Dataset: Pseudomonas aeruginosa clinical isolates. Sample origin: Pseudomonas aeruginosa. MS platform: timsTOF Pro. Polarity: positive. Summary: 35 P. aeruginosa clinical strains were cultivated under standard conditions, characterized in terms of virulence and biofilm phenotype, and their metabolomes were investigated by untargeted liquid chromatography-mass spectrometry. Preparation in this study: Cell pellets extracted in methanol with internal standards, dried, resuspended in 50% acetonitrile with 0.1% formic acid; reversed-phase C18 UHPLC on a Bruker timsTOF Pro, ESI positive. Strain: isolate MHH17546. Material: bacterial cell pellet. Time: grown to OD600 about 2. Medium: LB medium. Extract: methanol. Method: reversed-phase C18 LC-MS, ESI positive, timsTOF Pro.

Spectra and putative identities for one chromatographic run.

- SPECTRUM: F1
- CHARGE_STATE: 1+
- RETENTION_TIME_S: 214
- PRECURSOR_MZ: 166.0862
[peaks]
120.081:1.000 "C8H10N+ phenylalanine immonium"
103.054:0.351 "C8H7+"
77.038:0.290 "C6H5+ phenyl"
121.084:0.165
91.054:0.110 "C7H7+ benzyl/tropylium"
105.045:0.109
107.049:0.083 "C7H7O+"
79.054:0.052 "C6H7+ (*c1ccccc1)"
131.049:0.045
93.070:0.034 "C7H9+ (*Cc1ccccc1)"
ID: Level 2: Phenylalanine | C9H11NO2 | [M+H]+ | NC(Cc1ccccc1)C(=O)O

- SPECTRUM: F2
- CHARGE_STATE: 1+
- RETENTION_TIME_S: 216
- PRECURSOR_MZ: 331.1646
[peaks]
120.081:1.000 "C8H10N+"
166.086:0.486 "C9H12NO2+"
103.054:0.191 "C8H7+"
121.084:0.074
93.070:0.039
167.091:0.034
149.060:0.032
ID: Ion formula C18H23N2O4+; adduct and structure open.
Candidates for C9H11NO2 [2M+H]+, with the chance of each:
Phenylalanine, NC(Cc1ccccc1)C(=O)O, p=30%
not listed, p=70%

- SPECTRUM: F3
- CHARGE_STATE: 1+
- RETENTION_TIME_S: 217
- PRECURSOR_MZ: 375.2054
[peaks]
129.102:1.000 "C6H13N2O+"
84.080:0.576
120.081:0.248 "C8H10N+"
192.064:0.167 "C8H8N4O2+•"
146.059:0.165 "C7H6N4+•"
86.097:0.161 "C5H12N+"
136.076:0.156 "C8H10NO+"
118.066:0.154 "C8H8N+"
94.065:0.133 "C6H8N+"
209.091:0.117
131.117:0.100
128.050:0.088 "C9H6N+"
116.071:0.086 "C5H10NO2+"
244.091:0.081 "C13H14N3S+"
166.087:0.079 "C9H12NO2+"
147.074:0.073
103.055:0.067 "C8H7+"
120.044:0.065 "C7H6NO+"
91.057:0.061 "C4H11S+"
225.124:0.059 "C11H17N2O3+"
74.059:0.049
244.161:0.049
ID: C16H31N4O4S+; most likely C16H30N4O4S as [M+H]+. No structure assigned.

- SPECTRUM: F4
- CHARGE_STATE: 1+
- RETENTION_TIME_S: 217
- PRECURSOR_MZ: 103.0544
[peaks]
77.038:1.000 "C6H5+"
103.054:0.891 "C8H7+ precursor"
51.022:0.292
50.014:0.056
52.026:0.054
95.051:0.036
74.015:0.030
ID: Ion formula C8H7+; adduct and structure open.

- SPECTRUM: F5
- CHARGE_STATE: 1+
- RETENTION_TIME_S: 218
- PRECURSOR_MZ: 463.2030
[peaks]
72.080:1.000 "C4H10N+"
217.081:0.541 "C8H13N2O5+"
245.077:0.274 "C9H13N2O6+"
247.130:0.249 "C10H19N2O5+"
187.109:0.209
148.061:0.202 "C5H10NO4+"
127.086:0.201 "C6H11N2O+"
74.060:0.192 "C3H8NO+"
175.089:0.159
84.043:0.145
203.085:0.133 "C16H11+"
189.089:0.125 "C10H11N3O+•"
73.085:0.110
129.066:0.105 "C5H9N2O2+"
102.055:0.097 "C4H8NO2+"
88.038:0.080
104.053:0.074
56.050:0.069 "C3H6N+"
171.076:0.063 "C7H11N2O3+"
100.076:0.059 "C5H10NO+"
116.071:0.058 "C5H10NO2+"
130.050:0.057 "C5H8NO3+"
ID: C18H31N4O10+; most likely C18H30N4O10 as [M+H]+. No structure assigned.

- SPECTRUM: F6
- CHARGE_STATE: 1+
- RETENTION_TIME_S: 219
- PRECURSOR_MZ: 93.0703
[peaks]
77.038:1.000 "C6H5+"
93.069:0.277 "C7H9+ precursor"
66.044:0.163
91.054:0.126
66.064:0.114
78.045:0.046
ID: Ion formula C7H9+; adduct and structure open.

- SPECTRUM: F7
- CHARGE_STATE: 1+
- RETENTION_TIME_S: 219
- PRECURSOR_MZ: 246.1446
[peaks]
120.081:1.000 "C8H10N+"
141.103:0.892 "C7H13N2O+"
121.086:0.838 "C5H13O3+"
166.085:0.715 "C9H12NO2+"
167.088:0.465
84.044:0.419 "C4H6NO+"
87.055:0.417 "C3H7N2O+"
72.081:0.412 "C4H10N+"
98.023:0.323 "C4H4NO2+"
143.118:0.288 "C7H15N2O+"
86.095:0.247 "C5H12N+"
98.095:0.232 "C6H12N+"
212.089:0.232
187.107:0.227 "C8H15N2O3+"
132.101:0.222
103.056:0.217
85.039:0.212 "C3H5N2O+"
69.069:0.194 "C5H9+"
129.102:0.194 "C6H13N2O+"
158.092:0.177 "C6H12N3O2+"
104.058:0.162
70.065:0.154 "C4H8N+"
ID: C10H20N3O4+; most likely C10H19N3O4 as [M+H]+. No structure assigned.

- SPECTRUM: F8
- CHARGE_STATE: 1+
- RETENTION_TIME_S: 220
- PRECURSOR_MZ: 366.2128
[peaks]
110.072:1.000 "C5H8N3+"
229.154:0.307 "C11H21N2O3+"
70.064:0.282
120.081:0.206 "C8H10N+"
56.049:0.152 "C3H6N+"
93.044:0.139 "C5H5N2+"
156.077:0.116 "C6H10N3O2+"
235.120:0.116 "C11H15N4O2+"
86.096:0.111 "C5H12N+"
83.059:0.101
330.192:0.099 "C17H24N5O2+"
203.138:0.081
181.096:0.071
227.989:0.052
132.102:0.050 "C6H14NO2+"
155.117:0.047 "C8H15N2O+"
166.064:0.046
171.076:0.045 "C7H11N2O3+"
60.042:0.041
94.065:0.040
79.053:0.039
251.151:0.039
ID: C17H28N5O4+; most likely C17H27N5O4 as [M+H]+. No structure assigned.

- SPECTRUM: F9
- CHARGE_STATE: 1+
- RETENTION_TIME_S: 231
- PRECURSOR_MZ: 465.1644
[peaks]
175.090:1.000 "C7H15N2OS+"
245.076:0.926 "C9H13N2O6+"
127.087:0.749 "C6H11N2O+"
84.044:0.583 "C4H6NO+"
61.010:0.528 "C2H5S+"
72.081:0.503 "C4H10N+"
203.084:0.478 "C8H15N2O2S+"
104.053:0.471 "C4H10NS+"
56.049:0.400 "C3H6N+"
134.045:0.400 "C4H8NO4+"
217.082:0.330 "C8H13N2O5+"
74.061:0.226 "C3H8NO+"
82.065:0.199 "C5H8N+"
233.095:0.199
166.094:0.163
246.080:0.161
263.086:0.150 "C9H15N2O7+"
128.082:0.148 "C5H10N3O+"
120.081:0.146 "C8H10N+"
70.064:0.144 "C4H8N+"
88.038:0.144
187.108:0.142 "C8H15N2O3+"
ID: C17H29N4O9S+; most likely C17H28N4O9S as [M+H]+. No structure assigned.
Candidates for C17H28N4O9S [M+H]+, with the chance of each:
CSCCC(NC(=O)C(C)N)C(=O)NC(CCC(=O)O)C(=O)NC(CC(=O)O)C(=O)O (in silico), p=17%
not listed, p=83%

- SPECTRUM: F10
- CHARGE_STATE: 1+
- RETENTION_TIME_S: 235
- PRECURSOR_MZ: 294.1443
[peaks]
147.077:1.000 "C5H11N2O3+"
120.081:0.874 "C8H10N+"
130.050:0.466 "C5H8NO3+"
97.028:0.424 "C5H5O2+"
152.057:0.324
95.025:0.279 "C4H3N2O+"
112.052:0.273
70.065:0.257 "C4H8N+"
103.056:0.193
84.044:0.191 "C4H6NO+"
56.049:0.155 "C3H6N+"
77.040:0.153
131.051:0.137
215.142:0.137 "C13H17N3+•"
84.079:0.109
105.049:0.098
72.079:0.095
109.062:0.095
102.073:0.093
129.101:0.093
147.113:0.093 "C6H15N2O2+"
88.041:0.091
ID: C14H20N3O4+; most likely C14H19N3O4 as [M+H]+. No structure assigned. Likely class: Carboxylic acids and derivatives.
Candidates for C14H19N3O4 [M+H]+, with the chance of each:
Phe-Gln, NC(=O)CCC(NC(=O)C(N)Cc1ccccc1)C(=O)O, p=22%
not listed, p=78%

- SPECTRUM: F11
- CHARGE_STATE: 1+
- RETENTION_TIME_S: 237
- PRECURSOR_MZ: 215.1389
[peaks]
116.071:1.000 "C5H10NO2+ (*N1CCCC1C(=O)O)"
72.080:0.691 "C4H10N+ valine immonium"
70.065:0.178 "C4H8N+ pyrrolinium (proline/pyrrolidine immonium)"
86.096:0.109 "C5H12N+"
102.056:0.079
55.054:0.070 "C4H7+"
117.074:0.063
73.084:0.034
57.057:0.030
ID: Putatively Valylproline (C10H18N2O3, [M+H]+): CC(C)C(N)C(=O)N1CCCC1C(=O)O

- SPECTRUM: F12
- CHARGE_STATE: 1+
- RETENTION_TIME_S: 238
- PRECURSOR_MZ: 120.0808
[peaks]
120.081:1.000 "C8H10N+ precursor"
103.055:0.754 "C8H7+"
93.070:0.143 "C7H9+"
77.038:0.137 "C6H5+"
91.055:0.086 "C7H7+"
105.045:0.085
78.984:0.054
104.059:0.041
51.023:0.033 "C4H3+"
65.038:0.033 "C5H5+"
ID: Ion formula C8H10N+; adduct and structure open. May be an in-source fragment.

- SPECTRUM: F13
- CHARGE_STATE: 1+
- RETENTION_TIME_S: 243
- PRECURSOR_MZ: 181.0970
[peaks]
70.065:1.000 "C4H8N+"
110.071:0.764
84.080:0.666 "C5H10N+"
83.060:0.398 "C4H7N2+"
69.070:0.299 "C5H9+"
56.049:0.256 "C3H6N+"
93.044:0.244 "C5H5N2+"
91.046:0.205
66.033:0.189
75.022:0.181
120.080:0.181 "C8H10N+"
122.009:0.169
75.004:0.165
120.953:0.165
94.028:0.157 "C5H4NO+"
56.964:0.150
78.034:0.150 "C5H4N+"
140.946:0.142
55.934:0.126
68.049:0.122 "C4H6N+"
81.960:0.122
86.098:0.114
ID: Ion formula C9H13N2O2+; adduct and structure open.

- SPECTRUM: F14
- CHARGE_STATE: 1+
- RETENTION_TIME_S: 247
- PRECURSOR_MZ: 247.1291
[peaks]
86.096:1.000 "C5H12N+"
141.102:0.677 "C7H13N2O+"
132.102:0.507 "C6H14NO2+"
87.056:0.379 "C3H7N2O+"
110.023:0.377 "C5H4NO2+"
88.039:0.320 "C3H6NO2+"
187.108:0.270 "C8H15N2O3+"
166.088:0.222
201.123:0.184 "C9H17N2O3+"
143.118:0.176 "C7H15N2O+"
70.065:0.170 "C4H8N+"
70.028:0.160 "C3H4NO+"
69.071:0.154
184.040:0.136
98.024:0.128 "C4H4NO2+"
72.080:0.124 "C4H10N+"
82.004:0.120
142.107:0.116
212.092:0.103 "C10H14NO4+"
87.100:0.101
187.055:0.098
156.108:0.097
ID: Level 3: C10H18N2O5 | [M+H]+ | aspartylleucine or isomer | CC(C)CC(NC(=O)C(N)CC(=O)O)C(=O)O

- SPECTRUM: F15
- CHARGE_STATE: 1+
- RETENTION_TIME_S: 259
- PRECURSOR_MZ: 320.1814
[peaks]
173.128:1.000 "C8H17N2O2+"
86.096:0.666 "C5H12N+"
60.044:0.159 "C2H6NO+"
69.070:0.110 "C5H9+"
120.063:0.054
87.100:0.047
61.047:0.046
56.049:0.045 "C3H6N+"
128.107:0.040
174.132:0.035
70.064:0.034
102.054:0.030
ID: C13H26N3O6+; most likely C13H25N3O6 as [M+H]+. No structure assigned.
Candidates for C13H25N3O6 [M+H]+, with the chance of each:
Ser-Leu-Thr, CC(C)CC(NC(=O)C(N)CO)C(=O)NC(C(=O)O)C(C)O, p=30%
Ser-Ile-Thr, CCC(C)C(NC(=O)C(N)CO)C(=O)NC(C(=O)O)C(C)O, p=12%
not listed, p=58%

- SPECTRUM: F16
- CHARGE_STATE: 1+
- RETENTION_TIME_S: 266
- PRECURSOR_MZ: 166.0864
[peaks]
120.081:1.000 "C8H10N+ phenylalanine immonium"
103.055:0.253 "C8H7+"
77.038:0.216 "C6H5+ phenyl"
121.084:0.100
91.054:0.098 "C7H7+ benzyl/tropylium"
105.046:0.047
79.054:0.041 "C6H7+ (*c1ccccc1)"
84.959:0.034
ID: C9H11NO2, seen as [M+H]+; assigned to Phenylalanine, NC(Cc1ccccc1)C(=O)O.
Candidates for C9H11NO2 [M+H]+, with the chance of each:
Phenylalanine, NC(Cc1ccccc1)C(=O)O, p=93%
not listed, p=7%

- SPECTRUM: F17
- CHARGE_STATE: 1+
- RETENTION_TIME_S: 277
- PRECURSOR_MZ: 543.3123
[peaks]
272.162:1.000
70.064:0.936
155.082:0.852 "C7H11N2O2+"
127.086:0.269 "C6H11N2O+"
72.081:0.167 "C4H10N+"
273.166:0.154
215.137:0.113
254.146:0.105 "C7H20N5O5+"
207.038:0.089
92.049:0.080 "C6H6N+"
195.114:0.080
136.077:0.078 "C8H10NO+"
71.069:0.076
226.078:0.072
342.220:0.072
501.069:0.070
84.043:0.066
85.040:0.066 "C3H5N2O+"
98.022:0.066
255.137:0.064 "C17H19O2+"
323.948:0.064
261.997:0.056
ID: Ion formula C24H43N6O8+; adduct and structure open.

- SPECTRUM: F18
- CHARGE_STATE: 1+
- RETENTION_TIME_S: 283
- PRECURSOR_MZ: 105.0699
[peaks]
105.070:1.000 "C8H9+ precursor"
77.038:0.639 "C6H5+"
79.054:0.523 "C6H7+"
103.054:0.392
50.014:0.096
80.058:0.082
51.022:0.055
63.021:0.050
65.037:0.041
84.958:0.041
102.048:0.029
ID: Ion formula C8H9+; adduct and structure open.

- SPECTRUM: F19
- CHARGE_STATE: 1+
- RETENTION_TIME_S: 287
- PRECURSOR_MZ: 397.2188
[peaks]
110.071:1.000 "C5H8N3+"
227.115:0.696 "C9H15N4O3+"
86.096:0.365 "C5H12N+"
83.060:0.203 "C4H7N2+"
143.119:0.174
209.104:0.118 "C9H13N4O2+"
228.115:0.096
70.065:0.076 "C4H8N+"
156.077:0.074 "C6H10N3O2+"
75.055:0.073 "C2H7N2O+"
111.075:0.073
103.059:0.056
136.077:0.056
84.080:0.054 "C5H10N+"
130.052:0.052
397.217:0.052 "C17H29N6O5+ precursor"
93.044:0.050 "C5H5N2+"
116.071:0.050 "C5H10NO2+"
266.181:0.045
364.661:0.042
229.120:0.040
258.896:0.039
ID: C17H29N6O5+; most likely C17H28N6O5 as [M+H]+. No structure assigned. Likely class: Polypeptides.

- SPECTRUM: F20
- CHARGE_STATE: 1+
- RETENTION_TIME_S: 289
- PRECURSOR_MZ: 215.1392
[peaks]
72.080:1.000 "C4H10N+ valine immonium"
116.071:0.966 "C5H10NO2+ (*N1CCCC1C(=O)O)"
70.064:0.384 "C4H8N+ pyrrolinium (proline/pyrrolidine immonium)"
55.053:0.051 "C4H7+"
86.096:0.038 "C5H12N+"
73.083:0.034
127.086:0.032 "C6H11N2O+"
117.076:0.031
ID: Neutral formula C10H18N2O3 ([M+H]+); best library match Valylproline, SMILES CC(C)C(N)C(=O)N1CCCC1C(=O)O.

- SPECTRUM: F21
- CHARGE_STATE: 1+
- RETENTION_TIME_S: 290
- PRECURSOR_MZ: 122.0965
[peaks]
105.070:1.000 "C8H9+"
77.038:0.169 "C6H5+"
79.053:0.132
103.054:0.115
105.046:0.093
51.022:0.050
80.049:0.043 "C5H6N+"
106.073:0.041
ID: Ion formula C8H12N+; adduct and structure open. May be an in-source fragment.

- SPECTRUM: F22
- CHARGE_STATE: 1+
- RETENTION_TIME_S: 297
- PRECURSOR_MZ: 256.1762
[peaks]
197.128:1.000 "C10H17N2O2+"
98.060:0.332 "C5H8NO+"
256.178:0.317 "C11H22N5O2+ precursor"
169.133:0.181 "C9H17N2O+"
70.065:0.162 "C4H8N+"
85.038:0.120
198.131:0.118
72.080:0.109 "C4H10N+"
152.108:0.105 "C9H14NO+"
55.055:0.085 "C4H7+"
196.116:0.079
113.036:0.058
84.080:0.057 "C5H10N+"
99.094:0.057
239.152:0.056
117.066:0.051 "C4H9N2O2+"
83.060:0.050 "C4H7N2+"
168.151:0.049
188.068:0.049
135.091:0.046 "C8H11N2+"
71.048:0.044 "C4H7O+"
151.121:0.043
ID: C11H22N5O2+; most likely C11H21N5O2 as [M+H]+. No structure assigned.
Candidates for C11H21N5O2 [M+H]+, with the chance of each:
CC(C)C1NC(=O)C(CCCNC(=N)N)NC1=O (in silico), p=20%
not listed, p=80%

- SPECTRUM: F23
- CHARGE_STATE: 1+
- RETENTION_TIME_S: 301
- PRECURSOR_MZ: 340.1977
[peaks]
110.072:1.000 "C5H8N3+"
227.114:0.744 "C9H15N4O3+"
70.064:0.562 "C4H8N+"
166.061:0.228 "C7H8N3O2+"
83.060:0.198 "C4H7N2+"
152.058:0.175 "C7H8N2O2+•"
234.122:0.169
86.097:0.161 "C5H12N+"
95.059:0.146
78.032:0.138
147.114:0.125
223.155:0.122 "C11H19N4O+"
136.087:0.120 "C7H10N3+"
130.085:0.106
69.071:0.092
129.105:0.090
55.054:0.086 "C4H7+"
87.054:0.078
108.044:0.078 "C6H6NO+"
136.027:0.074
244.166:0.074 "C11H22N3O3+"
120.081:0.072 "C8H10N+"
ID: C15H26N5O4+; most likely C15H25N5O4 as [M+H]+. No structure assigned.

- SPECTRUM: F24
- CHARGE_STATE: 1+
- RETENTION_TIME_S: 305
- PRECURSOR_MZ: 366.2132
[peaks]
110.071:1.000 "C5H8N3+"
166.062:0.747 "C7H8N3O2+"
234.126:0.345 "C14H18O3+•"
251.151:0.307 "C12H19N4O2+"
86.096:0.305 "C5H12N+"
111.075:0.256
223.156:0.218 "C11H19N4O+"
235.121:0.183
253.130:0.179
83.059:0.139
178.133:0.126
116.070:0.125 "C5H10NO2+"
93.045:0.116 "C5H5N2+"
95.060:0.115 "C5H7N2+"
94.053:0.097
136.075:0.090 "C8H10NO+"
70.064:0.089 "C4H8N+"
167.064:0.069
366.213:0.065 "C17H28N5O4+ precursor"
252.157:0.064
84.044:0.063 "C4H6NO+"
111.056:0.060 "C5H7N2O+"
ID: C17H28N5O4+; most likely C17H27N5O4 as [M+H]+. No structure assigned.
Candidates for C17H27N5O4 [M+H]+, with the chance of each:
CC(C)CC(N)C(=O)NC(Cc1cnc[nH]1)C(=O)N1CCCC1C(=O)O, p=47%
CCC(C)C(N)C(=O)NC(Cc1cnc[nH]1)C(=O)N1CCCC1C(=O)O, p=11%
not listed, p=42%

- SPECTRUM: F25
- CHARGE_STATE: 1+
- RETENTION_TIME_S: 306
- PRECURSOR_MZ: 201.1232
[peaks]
86.096:1.000 "C5H12N+"
60.044:0.419 "C2H6NO+"
173.128:0.137 "C8H17N2O2+"
114.091:0.105 "C6H12NO+"
128.107:0.058 "C7H14NO+"
126.092:0.054 "C7H12NO+"
201.123:0.048 "C9H17N2O3+ precursor"
156.101:0.039
155.117:0.034
110.072:0.033
87.056:0.031 "C3H7N2O+"
ID: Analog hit: Serylleucine | CC(C)CC(NC(=O)C(N)CO)C(=O)O | [M+H]+ | delta -18.0106 | -H2O. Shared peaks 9, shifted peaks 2. That gives C9H17N2O3+. The link is tentative.
